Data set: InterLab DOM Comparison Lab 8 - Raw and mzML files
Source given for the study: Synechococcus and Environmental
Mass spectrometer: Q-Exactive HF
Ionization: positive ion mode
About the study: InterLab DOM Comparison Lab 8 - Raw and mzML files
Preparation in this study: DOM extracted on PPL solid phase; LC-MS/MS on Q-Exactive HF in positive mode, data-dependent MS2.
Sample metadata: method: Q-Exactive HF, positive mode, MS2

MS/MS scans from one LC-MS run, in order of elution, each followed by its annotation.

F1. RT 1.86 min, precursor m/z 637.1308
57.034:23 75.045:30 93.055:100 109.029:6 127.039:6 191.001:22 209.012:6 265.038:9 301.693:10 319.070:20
Ion formula C18H37O20S2+; adduct and structure open. Class: Glycerolipids.
Chance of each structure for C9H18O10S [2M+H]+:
  O=S(=O)(O)CC1OC(OCC(O)CO)C(O)C(O)C1O: 0.30
  O=S(=O)(O)CC1OC(OC(CO)CO)C(O)C(O)C1O: 0.13
  other: 0.57
Assigned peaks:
  57.034 C3H5O+
  75.045 C3H7O2+
  93.055 C3H9O3+
  109.029 C6H5O2+
  127.039 C6H7O3+
  191.001 C6H7O5S+
  209.012 C6H9O6S+
  265.038 C9H13O7S+
  319.070 C9H19O10S+

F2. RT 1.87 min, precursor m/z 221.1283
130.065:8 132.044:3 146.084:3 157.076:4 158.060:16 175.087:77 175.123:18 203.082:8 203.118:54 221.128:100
Ion formula C12H17N2O2+; adduct and structure open.
Assigned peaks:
  130.065 C9H8N+ (C3H9NO2 lost)
  132.044 C8H6NO+ (C4H11NO lost)
  157.076 C10H9N2+ (C2H8O2 lost)
  158.060 C10H8NO+ (C2H9NO lost)
  175.087 C10H11N2O+ (C2H6O lost)
  175.123 C11H15N2+ (CH2O2 lost)
  203.118 C12H15N2O+ (H2O lost)
  221.128 C12H17N2O2+ precursor

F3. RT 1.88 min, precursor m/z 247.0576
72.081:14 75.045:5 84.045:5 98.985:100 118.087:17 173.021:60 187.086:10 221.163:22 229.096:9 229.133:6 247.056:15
Ion C6H16O8P+, likely [M+H]+ of C6H15O8P; structure open.
Chance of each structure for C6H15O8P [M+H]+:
  glycero-3-phospho-(1'-glycerol), O=P(O)(OCC(O)CO)OCC(O)CO: 0.53
  bis(1,3-dihydroxypropan-2-yl) hydrogen phosphate, O=P(O)(OC(CO)CO)OC(CO)CO: 0.08
  O=P(O)(OCC(O)CO)OC(CO)CO: 0.05
  other: 0.34
Assigned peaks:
  75.045 C3H7O2+ (C3H9O6P lost)
  98.985 H4O4P+ (C6H12O4 lost)
  173.021 C3H10O6P+ (C3H6O2 lost)
  247.056 C6H16O8P+ precursor

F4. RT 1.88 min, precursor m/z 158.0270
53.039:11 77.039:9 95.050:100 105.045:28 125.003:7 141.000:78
C6H7NO2S, seen as [M+H]+. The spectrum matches Benzenesulfonamide, c1cccc(S(=N)(=O)O)c1 (MSI level 2).
Assigned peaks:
  53.039 C4H5+ (C2H3NO2S lost)
  77.039 C6H5+ phenyl
  95.050 C6H7O+ (HNOS lost)
  141.000 C6H5O2S+ (NH3 lost)

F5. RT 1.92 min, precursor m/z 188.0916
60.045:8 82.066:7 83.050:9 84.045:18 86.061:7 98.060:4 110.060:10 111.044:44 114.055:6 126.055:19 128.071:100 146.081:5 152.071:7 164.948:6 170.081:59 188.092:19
Ion formula C8H14NO4+; adduct and structure open. Class: Organooxygen compounds. Possibly formed in the source.
Assigned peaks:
  60.045 C2H6NO+ (C6H8O3 lost)
  82.066 C5H8N+ (C3H6O4 lost)
  83.050 C5H7O+ (C3H7NO3 lost)
  84.045 C4H6NO+ (C4H8O3 lost)
  86.061 C4H8NO+ (C4H6O3 lost)
  98.060 C5H8NO+ (C3H6O3 lost)
  110.060 C6H8NO+ (C2H6O3 lost)
  111.044 C6H7O2+ (C2H7NO2 lost)
  114.055 C5H8NO2+ (C3H6O2 lost)
  126.055 C6H8NO2+ (C2H6O2 lost)
  128.071 C6H10NO2+ (C2H4O2 lost)
  146.081 C6H12NO3+ (C2H2O lost)
  152.071 C8H10NO2+ (2 H2O lost)
  170.081 C8H12NO3+ (H2O lost)
  188.092 C8H14NO4+ precursor

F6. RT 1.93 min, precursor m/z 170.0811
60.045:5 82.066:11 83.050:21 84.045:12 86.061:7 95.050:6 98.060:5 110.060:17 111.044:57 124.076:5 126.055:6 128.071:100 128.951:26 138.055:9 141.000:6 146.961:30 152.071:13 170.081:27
Ion formula C8H12NO3+; adduct and structure open. Possibly formed in the source. Possibly an in-source product of F5.
Assigned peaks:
  60.045 C2H6NO+ (C6H6O2 lost)
  82.066 C5H8N+ (C3H4O3 lost)
  83.050 C5H7O+ (C3H5NO2 lost)
  84.045 C4H6NO+ (C4H6O2 lost)
  86.061 C4H8NO+ (C4H4O2 lost)
  95.050 C6H7O+ (C2H5NO2 lost)
  98.060 C5H8NO+ (C3H4O2 lost)
  110.060 C6H8NO+ (C2H4O2 lost)
  111.044 C6H7O2+ (C2H5NO lost)
  124.076 C7H10NO+ (CH2O2 lost)
  126.055 C6H8NO2+ (C2H4O lost)
  128.071 C6H10NO2+ (C2H2O lost)
  138.055 C7H8NO2+ (CH4O lost)
  152.071 C8H10NO2+ (H2O lost)
  170.081 C8H12NO3+ precursor

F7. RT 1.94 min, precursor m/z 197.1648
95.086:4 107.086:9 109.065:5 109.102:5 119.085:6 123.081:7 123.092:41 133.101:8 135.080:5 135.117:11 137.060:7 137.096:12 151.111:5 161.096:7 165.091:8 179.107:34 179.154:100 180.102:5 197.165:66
Ion formula C11H21N2O+; adduct and structure open.
Assigned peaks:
  95.086 C7H11+ (C4H10N2O lost)
  107.086 C8H11+ (C3H10N2O lost)
  109.065 C7H9O+ (C4H12N2 lost)
  109.102 C8H13+ (C3H8N2O lost)
  119.085 C9H11+ (C2H10N2O lost)
  123.081 C8H11O+ (C3H10N2 lost)
  123.092 C7H11N2+ (C4H10O lost)
  133.101 C10H13+ (CH8N2O lost)
  135.117 C10H15+ (CH6N2O lost)
  137.096 C9H13O+ (C2H8N2 lost)
  151.111 C10H15O+ (CH6N2 lost)
  179.154 C11H19N2+ (H2O lost)
  197.165 C11H21N2O+ precursor

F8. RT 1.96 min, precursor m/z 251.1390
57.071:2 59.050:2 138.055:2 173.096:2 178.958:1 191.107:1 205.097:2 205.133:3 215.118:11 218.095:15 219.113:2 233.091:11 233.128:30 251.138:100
Ion formula C13H19N2O3+; adduct and structure open.
Assigned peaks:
  57.071 C4H9+ (C9H10N2O3 lost)
  59.050 C3H7O+ (C10H12N2O2 lost)
  138.055 C7H8NO2+ (C6H11NO lost)
  173.096 C12H13O+ (CH6N2O2 lost)
  191.107 C12H15O2+ (CH4N2O lost)
  205.097 C11H13N2O2+ (C2H6O lost)
  205.133 C12H17N2O+ (CH2O2 lost)
  215.118 C13H15N2O+ (2 H2O lost)
  218.095 C13H14O3+•
  219.113 C12H15N2O2+ (CH4O lost)
  233.128 C13H17N2O2+ (H2O lost)
  251.138 C13H19N2O3+ precursor

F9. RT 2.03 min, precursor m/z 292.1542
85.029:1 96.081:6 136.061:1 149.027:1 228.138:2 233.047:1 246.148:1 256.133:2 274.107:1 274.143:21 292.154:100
Ion C16H22NO4+, likely [M+H]+ of C16H21NO4; structure open.
Chance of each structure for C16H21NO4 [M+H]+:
  O=C1CC2CC3C(=O)C4(O)N5CCCC13C4(C2)C(O)CC5: 0.19
  O=C1C=C2C(O)(CCCN3CCC4=CCC(O)CC423)CO1: 0.12
  other: 0.69
Assigned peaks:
  85.029 C4H5O2+
  96.081 C6H10N+ (C10H12O4 lost)
  136.061 C4H10NO4+ (C12H12 lost)
  228.138 C15H18NO+ (CH2O2 + H2O lost)
  256.133 C16H18NO2+ (2 H2O lost)
  274.143 C16H20NO3+ (H2O lost)
  292.154 C16H22NO4+ precursor

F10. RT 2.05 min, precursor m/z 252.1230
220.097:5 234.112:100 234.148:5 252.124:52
Ion C13H18NO4+, likely [M+H]+ of C13H17NO4; structure open.
Assigned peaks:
  220.097 C12H14NO3+ (CH4O lost)
  234.112 C13H16NO3+ (H2O lost)
  252.124 C13H18NO4+ precursor

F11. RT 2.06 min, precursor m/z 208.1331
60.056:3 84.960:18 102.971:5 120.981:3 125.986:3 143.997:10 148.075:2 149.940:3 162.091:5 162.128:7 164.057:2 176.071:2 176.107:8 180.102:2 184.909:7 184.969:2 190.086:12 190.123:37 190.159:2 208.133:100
Ion formula C12H18NO2+; adduct and structure open.
Assigned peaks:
  148.075 C9H10NO+ (C3H8O lost)
  162.091 C10H12NO+ (C2H6O lost)
  162.128 C11H16N+ (CH2O2 lost)
  176.107 C11H14NO+ (CH4O lost)
  180.102 C10H14NO2+ (C2H4 lost)
  190.123 C12H16NO+ (H2O lost)
  208.133 C12H18NO2+ precursor

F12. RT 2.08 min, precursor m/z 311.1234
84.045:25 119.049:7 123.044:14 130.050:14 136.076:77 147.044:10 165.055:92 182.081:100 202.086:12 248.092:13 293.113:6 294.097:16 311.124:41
[M+H]+, C14H18N2O6, NC(CCC(=O)NC(Cc1ccc(O)cc1)C(=O)O)C(=O)O, Glutamyltyrosine [level 2].
Assigned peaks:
  84.045 C4H6NO+
  119.049 C8H7O+ (C6H12N2O5 lost)
  123.044 C7H7O2+ (C7H12N2O4 lost)
  130.050 C5H8NO3+ (*C(=O)CCC(N)C(=O)O)
  136.076 C8H10NO+ tyrosine immonium
  147.044 C9H7O2+ (C5H12N2O4 lost)
  165.055 C9H9O3+ (*C(Cc1ccc(O)cc1)C(=O)O)
  182.081 C9H12NO3+ (*NC(Cc1ccc(O)cc1)C(=O)O)
  202.086 C12H12NO2+ (C2H7NO4 lost)
  248.092 C13H14NO4+ (CH5NO2 lost)
  294.097 C14H16NO6+ (NH3 lost)
  311.124 C14H19N2O6+ precursor

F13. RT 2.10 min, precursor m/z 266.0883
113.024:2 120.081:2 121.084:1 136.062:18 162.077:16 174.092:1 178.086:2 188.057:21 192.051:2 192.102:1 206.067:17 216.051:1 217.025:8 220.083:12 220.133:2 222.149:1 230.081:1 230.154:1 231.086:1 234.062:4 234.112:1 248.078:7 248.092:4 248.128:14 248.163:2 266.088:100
Ion C10H12N5O4+, likely [M+H]+ of C10H11N5O4; structure open. Class: Carboxylic acids and derivatives.
Assigned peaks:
  113.024 C5H5O3+ (C5H7N5O lost)
  120.081 C8H10N+ (C2H2N4O4 lost)
  136.062 C5H6N5+ (C5H6O4 lost)
  162.077 C7H8N5+ (C3H4O4 lost)
  188.057 C8H6N5O+ (C2H6O3 lost)
  192.051 C7H6N5O2+ (C3H6O2 lost)
  206.067 C8H8N5O2+ (C2H4O2 lost)
  216.051 C9H6N5O2+ (CH6O2 lost)
  220.083 C9H10N5O2+ (CH2O2 lost)
  234.062 C9H8N5O3+ (CH4O lost)
  248.078 C10H10N5O3+ (H2O lost)
  266.088 C10H12N5O4+ precursor

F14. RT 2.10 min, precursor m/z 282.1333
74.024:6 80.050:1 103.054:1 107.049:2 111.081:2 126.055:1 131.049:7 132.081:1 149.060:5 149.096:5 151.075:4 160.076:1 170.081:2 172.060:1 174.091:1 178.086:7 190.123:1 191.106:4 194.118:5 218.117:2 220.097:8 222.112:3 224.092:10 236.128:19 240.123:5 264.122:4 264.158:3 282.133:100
Ion C14H20NO5+, likely [M+H]+ of C14H19NO5; structure open.
Chance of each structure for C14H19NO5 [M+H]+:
  CC(=O)CC(C)NC(Cc1ccc(O)c(O)c1)C(=O)O: 0.10
  other: 0.90
Assigned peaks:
  74.024 C2H4NO2+
  80.050 C5H6N+
  103.054 C8H7+ (C6H13NO5 lost)
  107.049 C7H7O+ (C7H13NO4 lost)
  111.081 C7H11O+ (C7H9NO4 lost)
  126.055 C6H8NO2+ (C8H12O3 lost)
  131.049 C9H7O+ (C5H13NO4 lost)
  132.081 C9H10N+ (C5H10O5 lost)
  149.060 C9H9O2+ (C5H11NO3 lost)
  149.096 C10H13O+ (C4H7NO4 lost)
  151.075 C9H11O2+ (C5H9NO3 lost)
  160.076 C10H10NO+ (C4H10O4 lost)
  170.081 C8H12NO3+ (C6H8O2 lost)
  172.060 C7H10NO4+ (C7H10O lost)
  174.091 C11H12NO+ (C3H8O4 lost)
  178.086 C10H12NO2+ (C4H8O3 lost)
  190.123 C12H16NO+ (C2H4O4 lost)
  191.106 C12H15O2+ (C2H5NO3 lost)
  194.118 C11H16NO2+ (C3H4O3 lost)
  218.117 C13H16NO2+ (CH2O2 + H2O lost)
  220.097 C12H14NO3+ (C2H6O2 lost)
  222.112 C12H16NO3+ (C2H4O2 lost)
  224.092 C11H14NO4+ (C3H6O lost)
  236.128 C13H18NO3+ (CH2O2 lost)
  240.123 C12H18NO4+ (C2H2O lost)
  282.133 C14H20NO5+ precursor

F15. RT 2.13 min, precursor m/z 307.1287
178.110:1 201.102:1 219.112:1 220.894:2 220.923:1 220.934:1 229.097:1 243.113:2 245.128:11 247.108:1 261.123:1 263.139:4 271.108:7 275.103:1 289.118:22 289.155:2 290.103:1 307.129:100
Ion formula C15H19N2O5+; adduct and structure open.
Assigned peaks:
  219.112 C12H15N2O2+ (C3H4O3 lost)
  229.097 C13H13N2O2+ (C2H6O3 lost)
  243.113 C14H15N2O2+ (CH2O2 + H2O lost)
  245.128 C14H17N2O2+ (CH2O3 lost)
  247.108 C13H15N2O3+ (C2H4O2 lost)
  261.123 C14H17N2O3+ (CH2O2 lost)
  263.139 C14H19N2O3+ (CO2 lost)
  271.108 C15H15N2O3+ (2 H2O lost)
  275.103 C14H15N2O4+ (CH4O lost)
  289.118 C15H17N2O4+ (H2O lost)
  290.103 C15H16NO5+ (NH3 lost)
  307.129 C15H19N2O5+ precursor

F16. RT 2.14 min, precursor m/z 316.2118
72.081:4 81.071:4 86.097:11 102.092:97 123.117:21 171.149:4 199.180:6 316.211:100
Ion C16H30NO5+, likely [M+H]+ of C16H29NO5; structure open. Class: Fatty Acyls.
Chance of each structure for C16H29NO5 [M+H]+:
  COC(=O)CCC(=O)OCCN1C(C)(C)CC(O)CC1(C)C: 0.10
  CC1(C)CC(OC(=O)CCCC(=O)O)CC(C)(C)N1CCO (in silico): 0.04
  COC(=O)CCC(=O)OC1CC(C)(C)N(CCO)C(C)(C)C1 (in silico): 0.04
  other: 0.82
Assigned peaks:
  72.081 C4H10N+
  81.071 C6H9+
  86.097 C5H12N+
  102.092 C5H12NO+
  123.117 C9H15+ (C7H15NO5 lost)
  316.211 C16H30NO5+ precursor

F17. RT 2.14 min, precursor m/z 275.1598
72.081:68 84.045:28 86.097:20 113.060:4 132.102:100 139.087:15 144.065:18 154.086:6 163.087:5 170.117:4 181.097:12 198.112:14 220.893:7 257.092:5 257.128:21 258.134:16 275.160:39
Ion C12H23N2O5+, likely [M+H]+ of C12H22N2O5; structure open. Class: Carboxylic acids and derivatives.
Chance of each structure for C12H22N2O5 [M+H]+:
  COC(=O)C(N)CCC(=O)NC(C(=O)OC)C(C)C (in silico): 0.14
  other: 0.86
Assigned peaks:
  72.081 C4H10N+
  84.045 C4H6NO+ (C8H17NO4 lost)
  86.097 C5H12N+ (C7H11NO5 lost)
  113.060 C6H9O2+ (C6H14N2O3 lost)
  132.102 C6H14NO2+ (C6H9NO3 lost)
  139.087 C7H11N2O+ (C5H12O4 lost)
  144.065 C6H10NO3+ (C6H13NO2 lost)
  154.086 C8H12NO2+ (C4H11NO3 lost)
  163.087 C9H11N2O+ (C3H12O4 lost)
  170.117 C9H16NO2+ (C3H7NO3 lost)
  181.097 C9H13N2O2+ (C3H10O3 lost)
  198.112 C10H16NO3+ (C2H7NO2 lost)
  258.134 C12H20NO5+ (NH3 lost)
  275.160 C12H23N2O5+ precursor

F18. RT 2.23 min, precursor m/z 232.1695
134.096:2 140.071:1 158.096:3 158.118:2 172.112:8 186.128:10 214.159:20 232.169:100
Ion C15H22NO+, likely [M+H]+ of C15H21NO; structure open.
Assigned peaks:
  134.096 C9H12N+ (C6H10O lost)
  158.096 C11H12N+ (C4H10O lost)
  172.112 C12H14N+ (C3H8O lost)
  186.128 C13H16N+ (C2H6O lost)
  214.159 C15H20N+ (H2O lost)
  232.169 C15H22NO+ precursor

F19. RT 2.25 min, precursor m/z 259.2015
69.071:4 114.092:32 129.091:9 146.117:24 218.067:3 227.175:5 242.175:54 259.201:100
Ion C13H27N2O3+, likely [M+H]+ of C13H26N2O3; structure open. Class: Fatty Acyls.
Chance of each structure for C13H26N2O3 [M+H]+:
  methyl 6-(6-aminohexanoylamino)hexanoate, COC(=O)CCCCCNC(=O)CCCCCN (in silico): 0.21
  other: 0.79
Assigned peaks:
  69.071 C5H9+ (C8H18N2O3 lost)
  114.092 C6H12NO+ (C7H15NO2 lost)
  129.091 C7H13O2+ (C6H14N2O lost)
  146.117 C7H16NO2+ (C6H11NO lost)
  227.175 C12H23N2O2+ (CH4O lost)
  242.175 C13H24NO3+ (NH3 lost)
  259.201 C13H27N2O3+ precursor

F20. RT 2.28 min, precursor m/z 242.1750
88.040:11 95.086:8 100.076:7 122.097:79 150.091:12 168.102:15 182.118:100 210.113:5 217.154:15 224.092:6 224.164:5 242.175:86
Ion formula C13H24NO3+; adduct and structure open. May be an in-source fragment of F19.
Assigned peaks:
  88.040 C3H6NO2+ (C10H18O lost)
  95.086 C7H11+ (C6H13NO3 lost)
  100.076 C5H10NO+ (C8H14O2 lost)
  122.097 C8H12N+ (C5H12O3 lost)
  168.102 C9H14NO2+ (C4H10O lost)
  182.118 C10H16NO2+ (C3H8O lost)
  224.164 C13H22NO2+ (H2O lost)
  242.175 C13H24NO3+ precursor
